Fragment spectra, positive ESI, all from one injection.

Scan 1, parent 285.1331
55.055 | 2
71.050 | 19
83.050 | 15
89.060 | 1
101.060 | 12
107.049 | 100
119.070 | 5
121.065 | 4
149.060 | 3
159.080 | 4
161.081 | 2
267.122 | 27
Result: Likely formula C14H20O6 ([M+H]+, ion C14H21O6+). Likely class: Fatty Acyls. Retention time: 214 s.
Peak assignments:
  267.122: C14H19O5+ (H2O lost)
  119.070: C5H11O3+
  107.049: C7H7O+
  101.060: C5H9O2+
  83.050: C5H7O+
  71.050: C4H7O+
Candidates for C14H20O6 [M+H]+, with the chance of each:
  0.18 O=C(CCc1ccc(O)cc1)OCC(CO)(CO)CO (in silico)
  0.82 other

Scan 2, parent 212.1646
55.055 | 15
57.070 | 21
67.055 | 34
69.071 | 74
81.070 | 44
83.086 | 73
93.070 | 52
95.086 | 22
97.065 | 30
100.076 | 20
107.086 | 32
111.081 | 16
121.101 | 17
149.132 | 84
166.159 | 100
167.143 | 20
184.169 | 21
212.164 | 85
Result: Ion formula C12H22NO2+; adduct and structure open. Retention time: 196 s.
Peak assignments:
  212.164: precursor
  184.169: C11H22NO+ (CO lost)
  167.143: C11H19O+ (CH3NO lost)
  166.159: C11H20N+ (CH2O2 lost)
  149.132: C11H17+ (CH5NO2 lost)
  121.101: C9H13+ (C3H9NO2 lost)
  111.081: C7H11O+
  107.086: C8H11+
  100.076: C5H10NO+
  97.065: C6H9O+
  95.086: C7H11+
  93.070: C7H9+
  83.086: C6H11+
  81.070: C6H9+
  69.071: C5H9+
  67.055: C5H7+
  57.070: C4H9+
  55.055: C4H7+
Candidates, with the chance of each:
  0.16 azacyclotridecane-2,13-dione, O=C1CCCCCCCCCCC(=O)N1 as [M+H]+
  0.09 12-amino-12-oxododecanoic acid, NC(=O)CCCCCCCCCCC(=O)O as [M+H-H2O]+ (in silico)
  0.75 other

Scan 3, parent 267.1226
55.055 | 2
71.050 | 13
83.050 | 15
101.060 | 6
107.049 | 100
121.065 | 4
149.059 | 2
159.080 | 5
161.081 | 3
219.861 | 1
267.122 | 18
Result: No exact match. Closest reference: Phomopsolid B, CC=C(C)C(=O)OC1C=CC(=O)OC1C=CC(O)C(C)O ([M+H-H2O]+ 279.1227), shifted by -12.0000 (-C). Ion formula C14H19O5+. The link is tentative. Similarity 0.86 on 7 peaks. May be an in-source fragment of scan 1. Retention time: 213 s.
Peak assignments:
  267.122: precursor
  149.059: C9H9O2+
  121.065: C8H9O+
  107.049: C7H7O+
  101.060: C5H9O2+
  83.050: C5H7O+
  71.050: C4H7O+
  55.055: C4H7+

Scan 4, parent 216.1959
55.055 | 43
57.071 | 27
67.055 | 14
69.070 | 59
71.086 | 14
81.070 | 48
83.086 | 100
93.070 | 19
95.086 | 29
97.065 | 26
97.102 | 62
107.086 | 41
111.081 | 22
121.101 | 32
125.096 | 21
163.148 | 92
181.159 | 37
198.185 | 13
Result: Ion formula C12H26NO2+; adduct and structure open. Retention time: 200 s.
Peak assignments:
  198.185: C12H24NO+ (H2O lost)
  181.159: C12H21O+ (H2O + NH3 lost)
  163.148: C12H19+ (2 H2O + NH3 lost)
  121.101: C9H13+ (C3H13NO2 lost)
  111.081: C7H11O+
  107.086: C8H11+
  97.102: C7H13+
  97.065: C6H9O+
  95.086: C7H11+
  93.070: C7H9+
  83.086: C6H11+
  81.070: C6H9+
  71.086: C5H11+
  69.070: C5H9+
  67.055: C5H7+
  57.071: C4H9+
  55.055: C4H7+

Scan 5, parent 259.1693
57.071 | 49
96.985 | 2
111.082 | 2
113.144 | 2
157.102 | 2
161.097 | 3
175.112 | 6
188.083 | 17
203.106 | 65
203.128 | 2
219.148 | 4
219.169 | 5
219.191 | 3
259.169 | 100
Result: Ion formula C17H23O2+; adduct and structure open. Retention time: 234 s.
Peak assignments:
  259.169: precursor
  203.106: C13H15O2+ (C4H8 lost)
  188.083: C12H12O2+•
  175.112: C12H15O+ (C5H8O lost)
  161.097: C11H13O+ (C6H10O lost)
  57.071: C4H9+

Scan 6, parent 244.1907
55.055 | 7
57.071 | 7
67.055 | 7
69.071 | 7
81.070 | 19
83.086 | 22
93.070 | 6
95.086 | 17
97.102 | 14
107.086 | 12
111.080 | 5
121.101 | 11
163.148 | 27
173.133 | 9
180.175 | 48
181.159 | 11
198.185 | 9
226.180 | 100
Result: Likely formula C13H25NO3 ([M+H]+, ion C13H26NO3+). Retention time: 220 s.
Peak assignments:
  226.180: C13H24NO2+ (H2O lost)
  198.185: C12H24NO+ (CH2O2 lost)
  181.159: C12H21O+ (CH5NO2 lost)
  180.175: C12H22N+ (CH2O2 + H2O lost)
  173.133: C13H17+ (H9NO3 lost)
  163.148: C12H19+ (CH7NO3 lost)
  121.101: C9H13+
  111.080: C7H11O+
  107.086: C8H11+
  97.102: C7H13+
  95.086: C7H11+
  93.070: C7H9+
  83.086: C6H11+
  81.070: C6H9+
  69.071: C5H9+
  67.055: C5H7+
  57.071: C4H9+
  55.055: C4H7+
Candidates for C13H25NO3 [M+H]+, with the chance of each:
  0.21 13-amino-13-oxotridecanoic acid, NC(=O)CCCCCCCCCCCC(=O)O (in silico)
  0.79 other

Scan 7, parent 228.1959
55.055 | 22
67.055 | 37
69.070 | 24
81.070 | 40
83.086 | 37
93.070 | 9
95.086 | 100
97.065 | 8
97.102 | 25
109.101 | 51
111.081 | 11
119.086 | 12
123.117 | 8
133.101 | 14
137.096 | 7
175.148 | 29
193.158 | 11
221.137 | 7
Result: Ion formula C13H26NO2+; adduct and structure open. Retention time: 240 s.
Peak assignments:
  193.158: C13H21O+ (H2O + NH3 lost)
  175.148: C13H19+ (2 H2O + NH3 lost)
  133.101: C10H13+ (C3H13NO2 lost)
  123.117: C9H15+
  119.086: C9H11+
  111.081: C7H11O+
  109.101: C8H13+
  97.102: C7H13+
  97.065: C6H9O+
  95.086: C7H11+
  93.070: C7H9+
  83.086: C6H11+
  81.070: C6H9+
  69.070: C5H9+
  67.055: C5H7+
  55.055: C4H7+

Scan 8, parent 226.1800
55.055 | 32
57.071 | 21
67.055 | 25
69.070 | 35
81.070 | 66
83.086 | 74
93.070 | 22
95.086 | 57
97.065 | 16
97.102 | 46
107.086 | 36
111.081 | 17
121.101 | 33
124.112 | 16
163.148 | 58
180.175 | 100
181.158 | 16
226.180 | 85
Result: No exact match. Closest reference: FA 13:1;O2 ([M+H-H2O]+ 227.1642), shifted by -0.9840 (+HN -O). Ion formula C13H24NO2+. Suggests O replaced by NH (such as acid to amide). The scaffold is a hypothesis. Co-elutes with scan 6, which gives this ion as a fragment: possibly formed in the source. Retention time: 219 s.
Peak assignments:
  226.180: precursor
  181.158: C12H21O+ (CH3NO lost)
  180.175: C12H22N+ (CH2O2 lost)
  163.148: C12H19+ (CH5NO2 lost)
  124.112: C8H14N+
  121.101: C9H13+
  111.081: C7H11O+
  107.086: C8H11+
  97.102: C7H13+
  97.065: C6H9O+
  95.086: C7H11+
  93.070: C7H9+
  83.086: C6H11+
  81.070: C6H9+
  69.070: C5H9+
  67.055: C5H7+
  57.071: C4H9+
  55.055: C4H7+

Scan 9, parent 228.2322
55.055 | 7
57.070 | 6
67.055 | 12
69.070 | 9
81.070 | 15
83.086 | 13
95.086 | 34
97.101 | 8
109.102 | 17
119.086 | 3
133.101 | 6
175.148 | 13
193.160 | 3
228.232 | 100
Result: Ion formula C14H30NO+; adduct and structure open. Retention time: 229 s.
Peak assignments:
  228.232: precursor
  109.102: C8H13+
  97.101: C7H13+
  95.086: C7H11+
  83.086: C6H11+
  81.070: C6H9+
  69.070: C5H9+
  67.055: C5H7+
  57.070: C4H9+
  55.055: C4H7+

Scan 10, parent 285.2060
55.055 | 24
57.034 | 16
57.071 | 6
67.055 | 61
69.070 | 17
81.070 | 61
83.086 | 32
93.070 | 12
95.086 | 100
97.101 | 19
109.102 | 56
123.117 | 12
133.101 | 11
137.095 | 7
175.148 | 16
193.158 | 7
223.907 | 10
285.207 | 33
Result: Ion formula C16H29O4+; adduct and structure open. Retention time: 233 s.
Peak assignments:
  285.207: precursor
  193.158: C13H21O+ (C3H8O3 lost)
  175.148: C13H19+
  133.101: C10H13+
  123.117: C9H15+
  109.102: C8H13+
  97.101: C7H13+
  95.086: C7H11+
  93.070: C7H9+
  83.086: C6H11+
  81.070: C6H9+
  69.070: C5H9+
  67.055: C5H7+
  57.071: C4H9+
  57.034: C3H5O+
  55.055: C4H7+

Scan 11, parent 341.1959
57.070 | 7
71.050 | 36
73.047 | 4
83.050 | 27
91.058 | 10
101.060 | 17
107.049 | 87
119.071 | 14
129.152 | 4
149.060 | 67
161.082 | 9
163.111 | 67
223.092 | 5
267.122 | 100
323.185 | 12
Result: Likely formula C18H28O6 ([M+H]+, ion C18H29O6+). Likely class: Benzene and substituted derivatives. Retention time: 213 s.
Peak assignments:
  323.185: C18H27O5+ (H2O lost)
  267.122: C14H19O5+ (C4H10O lost)
  163.111: C11H15O+
  161.082: C7H13O4+
  149.060: C9H9O2+
  119.071: C5H11O3+
  107.049: C7H7O+
  101.060: C5H9O2+
  83.050: C5H7O+
  71.050: C4H7O+
  57.070: C4H9+
Candidates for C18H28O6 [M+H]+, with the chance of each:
  0.21 CC(C)(C)c1cc(CCC(=O)OCC(CO)(CO)CO)ccc1O (in silico)
  0.79 other

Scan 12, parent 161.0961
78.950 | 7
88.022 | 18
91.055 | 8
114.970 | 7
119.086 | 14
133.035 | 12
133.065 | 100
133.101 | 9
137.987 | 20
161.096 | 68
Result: Ion formula C11H13O+; adduct and structure open. Retention time: 228 s.
Peak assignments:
  161.096: precursor
  133.101: C10H13+ (CO lost)
  133.065: C9H9O+ (C2H4 lost)
  119.086: C9H11+ (C2H2O lost)
  91.055: C7H7+ (C4H6O lost)
Candidates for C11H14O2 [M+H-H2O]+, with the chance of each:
  0.07 3-(4-ethylphenyl)propanoic Acid, CCc1ccc(CCC(=O)O)cc1
  0.06 Ethyl 3-phenylpropionate, CCOC(=O)CCc1ccccc1
  0.87 other

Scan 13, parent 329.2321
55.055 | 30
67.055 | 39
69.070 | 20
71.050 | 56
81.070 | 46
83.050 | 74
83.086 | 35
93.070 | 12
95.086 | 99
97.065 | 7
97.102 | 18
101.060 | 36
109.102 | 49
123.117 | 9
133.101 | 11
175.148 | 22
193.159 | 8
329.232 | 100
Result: Ion formula C18H33O5+; adduct and structure open. Retention time: 228 s.
Peak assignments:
  329.232: precursor
  193.159: C13H21O+
  175.148: C13H19+
  133.101: C10H13+
  123.117: C9H15+
  109.102: C8H13+
  101.060: C5H9O2+
  97.102: C7H13+
  97.065: C6H9O+
  95.086: C7H11+
  93.070: C7H9+
  83.086: C6H11+
  83.050: C5H7O+
  81.070: C6H9+
  71.050: C4H7O+
  69.070: C5H9+
  67.055: C5H7+
  55.055: C4H7+

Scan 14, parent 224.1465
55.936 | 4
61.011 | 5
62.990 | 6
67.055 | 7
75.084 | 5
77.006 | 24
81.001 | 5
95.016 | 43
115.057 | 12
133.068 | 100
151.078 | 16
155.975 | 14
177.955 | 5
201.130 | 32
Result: No annotation. Retention time: 224 s.

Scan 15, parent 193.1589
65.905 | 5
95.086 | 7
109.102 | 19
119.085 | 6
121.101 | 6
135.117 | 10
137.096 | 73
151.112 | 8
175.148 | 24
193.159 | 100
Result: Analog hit: Cashmeran | CC1C(C)(C)C2=C(C(=O)CCC2)C1(C)C | [M+H]+ | delta -14.0157 | -CH2. Ion C13H21O+, neutral C13H20O. Likely change: one CH2 fewer (demethylated form or lower homolog). The formula is firmer than the structure. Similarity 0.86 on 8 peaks. Retention time: 206 s.
Peak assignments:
  193.159: precursor
  175.148: C13H19+ (H2O lost)
  151.112: C10H15O+ (C3H6 lost)
  137.096: C9H13O+ (C4H8 lost)
  135.117: C10H15+ (C3H6O lost)
  121.101: C9H13+ (C4H8O lost)
  119.085: C9H11+ (C4H10O lost)
  109.102: C8H13+ (C5H8O lost)
  95.086: C7H11+ (C6H10O lost)

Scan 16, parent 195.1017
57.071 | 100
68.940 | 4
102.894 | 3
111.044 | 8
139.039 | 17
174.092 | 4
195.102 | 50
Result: Likely formula C11H14O3 ([M+H]+, ion C11H15O3+). Retention time: 242 s.
Peak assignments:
  195.102: precursor
  139.039: C7H7O3+ (C4H8 lost)
  111.044: C6H7O2+ (C5H8O lost)
  57.071: C4H9+

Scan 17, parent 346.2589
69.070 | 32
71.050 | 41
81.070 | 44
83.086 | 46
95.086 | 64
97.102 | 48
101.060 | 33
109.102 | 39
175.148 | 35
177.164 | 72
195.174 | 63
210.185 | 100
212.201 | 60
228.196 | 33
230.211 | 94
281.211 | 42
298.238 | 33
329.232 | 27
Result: Ion formula C18H36NO5+; adduct and structure open. Retention time: 217 s.
Peak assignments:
  298.238: C17H32NO3+ (CH4O2 lost)
  281.211: C17H29O3+ (CH7NO2 lost)
  228.196: C13H26NO2+
  212.201: C13H26NO+
  210.185: C13H24NO+
  195.174: C13H23O+
  177.164: C13H21+
  175.148: C13H19+
  109.102: C8H13+
  101.060: C5H9O2+
  97.102: C7H13+
  95.086: C7H11+
  83.086: C6H11+
  81.070: C6H9+
  71.050: C4H7O+
  69.070: C5H9+

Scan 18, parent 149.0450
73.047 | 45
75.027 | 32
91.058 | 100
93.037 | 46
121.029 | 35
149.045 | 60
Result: No annotation. Retention time: 199 s.

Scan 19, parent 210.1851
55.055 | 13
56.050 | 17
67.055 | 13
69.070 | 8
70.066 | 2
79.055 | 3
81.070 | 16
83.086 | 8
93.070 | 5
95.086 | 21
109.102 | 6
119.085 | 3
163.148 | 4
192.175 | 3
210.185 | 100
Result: Ion formula C13H24NO+; adduct and structure open. Co-elutes with scan 17, which gives this ion as a fragment: possibly formed in the source. Retention time: 218 s.
Peak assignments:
  210.185: precursor
  192.175: C13H22N+ (H2O lost)
  163.148: C12H19+ (CH5NO lost)
  109.102: C8H13+
  95.086: C7H11+
  93.070: C7H9+
  83.086: C6H11+
  81.070: C6H9+
  79.055: C6H7+
  70.066: C4H8N+
  69.070: C5H9+
  67.055: C5H7+
  56.050: C3H6N+
  55.055: C4H7+

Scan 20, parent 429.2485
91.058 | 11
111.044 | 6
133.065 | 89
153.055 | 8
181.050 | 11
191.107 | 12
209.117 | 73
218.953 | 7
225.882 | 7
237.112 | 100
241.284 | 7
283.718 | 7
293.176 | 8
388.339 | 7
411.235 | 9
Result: Ion formula probably C22H37O8+. Retention time: 241 s.
Peak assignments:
  293.176: C17H25O4+
  237.112: C13H17O4+
  209.117: C12H17O3+
  191.107: C12H15O2+
  181.050: C9H9O4+
  153.055: C8H9O3+
  133.065: C9H9O+
  111.044: C6H7O2+

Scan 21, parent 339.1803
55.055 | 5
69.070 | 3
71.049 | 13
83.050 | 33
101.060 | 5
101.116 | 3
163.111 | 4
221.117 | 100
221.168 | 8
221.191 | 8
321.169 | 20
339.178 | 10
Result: Ion formula C18H27O6+; adduct and structure open. Retention time: 239 s.
Peak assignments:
  339.178: precursor
  321.169: C18H25O5+ (H2O lost)
  221.191: C15H25O+
  221.117: C13H17O3+
  101.060: C5H9O2+
  83.050: C5H7O+
  71.049: C4H7O+
  55.055: C4H7+

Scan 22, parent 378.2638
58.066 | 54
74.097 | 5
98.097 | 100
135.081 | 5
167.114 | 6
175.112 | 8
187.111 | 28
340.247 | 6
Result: Ion formula C22H36NO4+; adduct and structure open. Retention time: 192 s.
Peak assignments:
  175.112: C12H15O+
  135.081: C9H11O+
  98.097: C6H12N+
  74.097: C4H12N+
  58.066: C3H8N+

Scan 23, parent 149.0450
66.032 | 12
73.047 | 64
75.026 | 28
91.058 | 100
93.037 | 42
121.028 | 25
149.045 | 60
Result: Unknown. Retention time: 183 s.

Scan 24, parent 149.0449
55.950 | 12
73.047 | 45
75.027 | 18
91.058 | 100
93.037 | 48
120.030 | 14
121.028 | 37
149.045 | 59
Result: No confident match or formula. Retention time: 220 s.

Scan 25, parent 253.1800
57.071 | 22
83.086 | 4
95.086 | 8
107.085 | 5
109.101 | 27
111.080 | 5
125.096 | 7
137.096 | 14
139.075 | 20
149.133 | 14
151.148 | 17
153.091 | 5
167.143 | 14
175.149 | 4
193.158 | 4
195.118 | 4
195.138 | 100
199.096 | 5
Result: Likely formula C15H24O3 ([M+H]+, ion C15H25O3+). Retention time: 243 s.
Peak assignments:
  195.138: C12H19O2+ (C3H6O lost)
  167.143: C11H19O+ (C4H6O2 lost)
  153.091: C9H13O2+
  151.148: C11H19+
  149.133: C11H17+
  139.075: C8H11O2+
  137.096: C9H13O+
  125.096: C8H13O+
  111.080: C7H11O+
  109.101: C8H13+
  107.085: C8H11+
  95.086: C7H11+
  83.086: C6H11+
  57.071: C4H9+

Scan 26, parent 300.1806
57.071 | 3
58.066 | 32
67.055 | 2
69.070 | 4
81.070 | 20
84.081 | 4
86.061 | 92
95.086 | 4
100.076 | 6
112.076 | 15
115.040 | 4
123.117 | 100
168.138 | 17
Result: Ion formula C15H26NO5+; adduct and structure open. Retention time: 208 s.
Peak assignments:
  168.138: C10H18NO+
  123.117: C9H15+
  115.040: C5H7O3+
  112.076: C6H10NO+
  100.076: C5H10NO+
  86.061: C4H8NO+
  81.070: C6H9+
  58.066: C3H8N+

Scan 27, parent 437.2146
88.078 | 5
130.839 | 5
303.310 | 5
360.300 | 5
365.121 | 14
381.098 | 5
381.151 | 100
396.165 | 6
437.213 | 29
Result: Unassigned. Retention time: 225 s.

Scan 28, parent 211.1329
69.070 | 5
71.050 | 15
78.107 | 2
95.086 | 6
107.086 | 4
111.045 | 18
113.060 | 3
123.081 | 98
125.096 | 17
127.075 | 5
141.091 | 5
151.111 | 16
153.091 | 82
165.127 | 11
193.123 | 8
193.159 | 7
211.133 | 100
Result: Ion formula C12H19O3+; adduct and structure open. Retention time: 192 s.
Peak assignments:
  211.133: precursor
  193.123: C12H17O2+ (H2O lost)
  165.127: C11H17O+ (CH2O2 lost)
  153.091: C9H13O2+ (C3H6O lost)
  151.111: C10H15O+ (C2H4O2 lost)
  141.091: C8H13O2+ (C4H6O lost)
  127.075: C7H11O2+ (C5H8O lost)
  125.096: C8H13O+ (C4H6O2 lost)
  123.081: C8H11O+ (C4H8O2 lost)
  111.045: C6H7O2+
  95.086: C7H11+
  71.050: C4H7O+
  69.070: C5H9+

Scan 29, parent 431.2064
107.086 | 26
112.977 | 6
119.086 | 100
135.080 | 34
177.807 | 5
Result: Ion formula C24H31O7+; adduct and structure open. Retention time: 227 s.
Peak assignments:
  135.080: C9H11O+
  119.086: C9H11+
  107.086: C8H11+

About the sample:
Sample origin: Escherichia coli
Instrument: Q Exactive HF
Material: cell extract
Extract: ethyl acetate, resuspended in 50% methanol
Strain: BW25113
Treatment: no protein control
Genotype: wild type
Data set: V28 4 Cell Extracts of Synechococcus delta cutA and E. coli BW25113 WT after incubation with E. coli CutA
Tags: Pulldown, CutA
Accession: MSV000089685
